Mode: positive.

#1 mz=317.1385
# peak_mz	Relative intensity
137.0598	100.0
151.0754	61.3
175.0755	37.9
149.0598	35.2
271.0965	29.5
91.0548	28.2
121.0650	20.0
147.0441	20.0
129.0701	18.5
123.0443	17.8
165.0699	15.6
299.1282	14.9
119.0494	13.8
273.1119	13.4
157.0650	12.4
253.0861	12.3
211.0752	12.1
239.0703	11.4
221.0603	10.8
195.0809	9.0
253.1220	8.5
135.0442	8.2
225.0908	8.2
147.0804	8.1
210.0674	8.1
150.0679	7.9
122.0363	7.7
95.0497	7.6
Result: C18H21O5+; most likely C18H20O5 as [M+H]+. No structure assigned. (p = 0.94). Energy setting: 27.5.
Peak assignments: 299.1282: C18H19O4+; 273.1119: C16H17O4+; 271.0965: C16H15O4+; 253.1220: C17H17O2+; 253.0861: C16H13O3+; 239.0703: C15H11O3+; 225.0908: C15H13O2+; 221.0603: C15H9O2+; 211.0752: C14H11O2+; 195.0809: C14H11O+; 175.0755: C11H11O2+; 165.0699: C13H9+; 157.0650: C11H9O+; 151.0754: C9H11O2+; 149.0598: C9H9O2+; 147.0804: C10H11O+; 147.0441: C9H7O2+; 137.0598: C8H9O2+; 135.0442: C8H7O2+; 129.0701: C10H9+; 123.0443: C7H7O2+; 121.0650: C8H9O+; 119.0494: C8H7O+; 95.0497: C6H7O+; 91.0548: C7H7+

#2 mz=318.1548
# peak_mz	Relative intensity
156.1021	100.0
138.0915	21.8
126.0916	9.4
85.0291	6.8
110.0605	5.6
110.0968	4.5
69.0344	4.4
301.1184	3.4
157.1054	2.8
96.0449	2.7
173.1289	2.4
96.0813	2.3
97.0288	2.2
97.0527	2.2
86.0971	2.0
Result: C14H24NO7+; most likely C14H23NO7 as [M+H]+. No structure assigned. (p = 0.98). Energy setting: 27.5.
Peak assignments: 156.1021: C8H14NO2+; 138.0915: C8H12NO+; 126.0916: C7H12NO+; 110.0968: C7H12N+; 110.0605: C6H8NO+; 85.0291: C4H5O2+; 69.0344: C4H5O+

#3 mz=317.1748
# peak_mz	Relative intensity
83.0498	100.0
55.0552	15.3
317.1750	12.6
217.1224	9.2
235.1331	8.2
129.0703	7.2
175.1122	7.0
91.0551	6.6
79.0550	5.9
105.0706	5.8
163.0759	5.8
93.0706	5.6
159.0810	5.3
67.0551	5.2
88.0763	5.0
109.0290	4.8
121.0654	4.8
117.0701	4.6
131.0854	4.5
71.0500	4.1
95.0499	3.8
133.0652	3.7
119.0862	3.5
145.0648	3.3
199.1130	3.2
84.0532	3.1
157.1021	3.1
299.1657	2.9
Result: C19H25O4+; most likely C19H24O4 as [M+H]+. No structure assigned. (p = 0.84). Energy setting: 27.5.
Peak assignments: 317.1750: C19H25O4+ (precursor); 235.1331: C14H19O3+; 217.1224: C14H17O2+; 175.1122: C12H15O+; 163.0759: C10H11O2+; 159.0810: C11H11O+; 131.0854: C10H11+; 129.0703: C10H9+; 121.0654: C8H9O+; 117.0701: C9H9+; 109.0290: C6H5O2+; 105.0706: C8H9+; 93.0706: C7H9+; 91.0551: C7H7+; 83.0498: C5H7O+; 79.0550: C6H7+; 71.0500: C4H7O+; 67.0551: C5H7+; 55.0552: C4H7+

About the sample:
Species named by the depositors: Platycodon grandiflorus
Instrument: Q Exactive
Dataset: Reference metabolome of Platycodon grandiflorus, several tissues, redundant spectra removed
